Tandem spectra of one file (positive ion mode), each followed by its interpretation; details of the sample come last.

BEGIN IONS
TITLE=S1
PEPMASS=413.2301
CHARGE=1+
81.0699 18 C6H9+
83.0855 7 C6H11+
85.0647 6 C5H9O+
93.0698 11 C7H9+
95.0853 24 C7H11+
97.1010 9 C7H13+
105.0697 13 C8H9+
107.0854 15 C8H11+
109.1010 21 C8H13+
115.0752 100 C6H11O2+
119.0853 13 C9H11+
121.1010 15
123.0803 7 C8H11O+
123.1166 13 C9H15+
125.0958 7 C8H13O+
133.1010 12
135.1167 11 C10H15+
137.0959 6 C9H13O+
145.1010 9
147.1165 9
149.1324 11 C11H17+
157.1010 7 C12H13+
159.1164 9
161.1322 8 C12H17+
173.1322 8 C13H17+
395.2183 9
395.2580 15
413.2250 22
END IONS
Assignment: Precursor ion composition C25H33O5+; no structure assigned. Eluted at 610 s.

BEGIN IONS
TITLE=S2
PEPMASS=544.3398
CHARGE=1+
81.0699 9 C6H9+
83.0856 5 C6H11+
86.0964 14 C5H12N+
93.0697 7 C7H9+
95.0854 13 C7H11+
97.0646 5 C6H9O+
104.1066 5 C5H14NO+
105.0697 5 C8H9+
107.0853 9 C8H11+
109.0648 6 C7H9O+
109.1011 10 C8H13+
119.0855 8 C9H11+
121.1009 8
123.0803 5 C8H11O+
123.1165 5 C9H15+
124.9999 7 C2H6O4P+
133.1010 6
135.0807 6 C9H11O+
135.1168 5 C10H15+
145.1011 5
147.1172 7
149.1325 4 C11H17+
157.1010 4 C12H13+
159.1167 4
184.0732 100 C5H15NO4P+
491.2785 4
526.3140 4
544.3444 14 C28H51NO7P+ (precursor)
END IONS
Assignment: LPC 20:4, C28H50NO7P, [M+H]+; lysophosphatidylcholine by its class-specific fragments. Eluted at 598 s.

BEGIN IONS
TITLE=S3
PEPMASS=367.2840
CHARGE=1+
81.0699 71 C6H9+
83.0855 31 C6H11+
93.0697 46 C7H9+
95.0854 100 C7H11+
97.1010 25 C7H13+
105.0696 37 C8H9+
107.0853 64 C8H11+
109.1011 96 C8H13+
119.0853 52 C9H11+
121.1009 66
123.1166 49 C9H15+
133.1009 42
135.1166 55 C10H15+
145.1010 41
147.1166 41
149.1322 36 C11H17+
159.1167 33
161.1322 44 C12H17+
171.1167 23 C13H15+
173.1322 32 C13H17+
175.1479 25 C13H19+
187.1478 29 C14H19+
313.2520 23 C22H33O+ (3 H2O lost)
331.2626 54 C22H35O2+ (2 H2O lost)
332.2298 26
349.1795 25
349.2183 74
349.2705 27
END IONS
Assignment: The ion is C22H39O4+. Eluted at 607 s.

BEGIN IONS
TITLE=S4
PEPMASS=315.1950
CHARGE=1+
81.0699 4
95.0854 5
107.0853 3
109.1011 5
123.1166 3
131.0853 4 C10H11+
145.0646 4 C10H9O+
147.0802 5 C10H11O+
171.0802 5 C12H11O+
187.1115 100 C13H15O+
199.1114 9 C14H15O+
209.1321 4 C16H17+
213.1270 8 C15H17O+
227.1429 9 C16H19O+ (C4H8O2 lost)
269.1894 17 C19H25O+ (CH2O2 lost)
297.1841 14
315.1952 73 C20H27O3+ (precursor)
END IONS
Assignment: C20H26O3, [M+H]+: 1,4a-dimethyl-9-oxo-7-propan-2-yl-3,4,10,10a-tetrahydro-2H-phenanthrene-1-carboxylic acid or an isomer (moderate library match). CC(C)c1ccc2c(c1)C(=O)CC1C(C)(C(=O)O)CCCC21C. Compound class: Lipids and lipid-like molecules / Prenol lipids. Eluted at 606 s.

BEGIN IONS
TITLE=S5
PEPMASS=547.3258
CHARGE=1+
81.0699 13 C6H9+
93.0697 11 C7H9+
95.0854 19 C7H11+
100.1120 8
105.0699 9 C8H9+
107.0854 11 C8H11+
109.1012 12 C8H13+
119.0854 10 C9H11+
121.1012 11
123.1164 8 C9H15+
133.1010 9
137.0959 49 C9H13O+
141.0909 17 C8H13O2+
145.1007 9
149.0961 12 C10H13O+
151.1114 7 C10H15O+
159.1171 8
179.1059 7 C11H15O2+
184.0732 56 C9H12O4+•
185.0765 11
191.1060 7 C12H15O2+
236.1488 11
275.1632 8 C17H23O3+
315.1950 54 C20H27O3+
341.1745 18 C21H25O4+
455.2782 100 C28H39O5+ (C3H8O3 lost)
489.3391 32
529.3151 35 C31H45O7+ (H2O lost)
END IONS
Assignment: Precursor ion composition C31H47O8+; no structure assigned. Eluted at 606 s.

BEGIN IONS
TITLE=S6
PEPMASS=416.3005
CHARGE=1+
121.0646 29 C8H9O+
147.0802 4 C10H11O+
149.0959 100 C10H13O+
189.1270 3
207.1376 14 C13H19O2+
399.0985 4
END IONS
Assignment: Ion formula probably C22H42NO6+. Eluted at 602 s.

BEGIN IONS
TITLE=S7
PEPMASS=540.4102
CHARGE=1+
81.0699 15 C6H9+
87.0441 3
93.0696 3
95.0854 6 C7H11+
97.0647 7 C6H9O+
99.0803 35 C6H11O+
101.0960 12 C6H13O+
107.0854 4 C8H11+
109.1010 5 C8H13+
115.0752 34 C6H11O2+
117.0909 15 C6H13O2+
119.0855 3
121.1010 4
123.1164 3
133.1009 3
157.1222 100 C9H17O2+
175.1327 7 C9H19O3+
215.1638 11 C12H23O3+
233.1740 4
447.3461 4
END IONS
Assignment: Ion C27H58NO9+, likely [M+NH4]+ of C27H54O9; structure open. Likely class: Organooxygen compounds. Eluted at 600 s.
Candidates for C27H54O9 [M+NH4]+, with the chance of each: C=CCOCC(C)OCC(C)OCC(C)OCC(C)OCC(C)OCC(C)OCC(C)OCC(C)O (in silico): 0.20; none of these: 0.80

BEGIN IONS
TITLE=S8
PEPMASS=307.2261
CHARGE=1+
81.0699 47 C6H9+
85.0647 23 C5H9O+
93.0697 27 C7H9+
95.0853 66 C7H11+
105.0697 21 C8H9+
107.0853 43 C8H11+
109.1010 57 C8H13+
119.0853 30 C9H11+
121.1009 41
123.1166 35 C9H15+
133.1010 28
135.1166 32 C10H15+
145.1011 23
147.1165 29
149.1323 32 C11H17+
159.1165 31
161.1323 26 C12H17+
163.1478 24 C12H19+
165.1272 34 C11H17O+
173.1323 20 C13H17+
187.1480 18 C14H19+
243.2103 62 C18H27+ (CH2O2 + H2O lost)
261.2206 23 C18H29O+ (CH2O2 lost)
265.1581 40
271.2050 31 C19H27O+ (2 H2O lost)
289.1797 22
289.2153 100 C19H29O2+ (H2O lost)
307.2256 53 C19H31O3+ (precursor)
END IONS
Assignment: The ion is C19H31O3+. Eluted at 609 s.

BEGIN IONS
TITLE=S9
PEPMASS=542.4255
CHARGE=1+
81.0699 7 C6H9+
83.0856 6 C6H11+
85.1012 7 C6H13+
87.0440 5 C4H7O2+
89.0595 9 C4H9O2+
93.0697 5 C7H9+
95.0854 8 C7H11+
97.0646 4 C6H9O+
99.0804 6 C6H11O+
101.0959 15 C6H13O+
103.0388 22 C4H7O3+
104.1067 6
107.0854 7 C8H11+
109.1011 9 C8H13+
115.0752 11 C6H11O2+
116.0704 7
117.0908 100 C6H13O2+
119.0854 5 C9H11+
121.1008 5
123.1168 4 C9H15+
133.0858 5
147.1165 5
159.1376 10 C9H19O2+
175.1328 36 C9H19O3+
184.0730 6
199.1689 5 C12H23O2+
233.1742 14 C12H25O4+
447.3465 6
END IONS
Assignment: Ion C27H60NO9+, likely [M+NH4]+ of C27H56O9; structure open. Likely class: Organooxygen compounds. Eluted at 607 s.
Candidates for C27H56O9 [M+NH4]+, with the chance of each: CCCOC(C)COC(C)COC(C)COC(C)COC(C)COC(C)COC(C)COC(C)CO: 0.17; CC(O)COC(C)COC(C)COC(C)COC(C)COC(C)COC(C)COC(C)COC(C)C (in silico): 0.10; none of these: 0.73

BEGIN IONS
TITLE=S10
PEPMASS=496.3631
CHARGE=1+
81.0699 9 C6H9+
83.0856 4 C6H11+
86.0964 5
93.0697 10 C7H9+
95.0854 12 C7H11+
100.1120 4 C6H14N+
105.0697 4 C8H9+
107.0853 8 C8H11+
109.1010 10 C8H13+
111.0803 5 C7H11O+
119.0852 6 C9H11+
121.1009 8
123.0803 4 C8H11O+
123.1166 6 C9H15+
131.0854 4 C10H11+
133.1009 6
135.1167 6 C10H15+
144.1017 5 C7H14NO2+
145.1010 5
147.1165 5
149.0960 4 C10H13O+
159.1165 4
161.1324 4 C12H17+
184.0731 48
236.1488 19 C10H22NO5+
443.3243 4
461.2818 5
496.3640 100 C28H50NO6+ (precursor)
END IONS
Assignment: Lipid: LDGTS 18:3 (C28H49NO6, [M+H]+). Eluted at 602 s.

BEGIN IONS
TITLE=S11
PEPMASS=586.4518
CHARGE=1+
81.0699 4 C6H9+
83.0855 5 C6H11+
85.1012 9 C6H13+
87.0441 5 C4H7O2+
87.0804 100 C5H11O+
89.0596 19 C4H9O2+
95.0854 4 C7H11+
101.0960 9 C6H13O+
103.0388 31 C4H7O3+
103.0752 11 C5H11O2+
107.0855 4 C8H11+
109.1010 6 C8H13+
115.0755 3
117.0909 12 C6H13O2+
121.1010 4
133.0857 7
145.1221 61 C8H17O2+
147.0652 3
159.1378 11 C9H19O2+
175.1329 4 C9H19O3+
199.1687 5 C12H23O2+
203.1637 11 C11H23O3+
447.3454 5
END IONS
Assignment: Ion C29H64NO10+, likely [M+NH4]+ of C29H60O10; structure open. Likely class: Organooxygen compounds. Eluted at 605 s.

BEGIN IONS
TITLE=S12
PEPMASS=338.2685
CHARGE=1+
89.0595 38
99.0802 25 C6H11O+
105.0697 20 C8H9+
109.1010 11 C8H13+
113.0958 22 C7H13O+
119.0853 61 C9H11+
125.0958 93 C8H13O+
127.1114 19 C8H15O+
133.0856 21
133.1009 10
145.1009 100
155.1063 10 C9H15O2+
157.1009 15 C12H13+
159.1166 18
169.1008 11 C13H13+
175.1114 8 C12H15O+
183.1164 25 C14H15+
187.1477 51
193.1583 35 C13H21O+
195.1222 38
199.1476 55
205.1583 8 C14H21O+
211.1476 16
211.1688 12 C13H23O2+
217.1583 12
267.2099 25 C20H27+ (H9NO3 lost)
285.2203 90 C20H29O+ (2 H2O + NH3 lost)
303.2305 98 C20H31O2+ (H2O + NH3 lost)
END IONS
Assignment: Ion C20H36NO3+, likely [M+NH4]+ of C20H32O3; structure open. Eluted at 597 s.
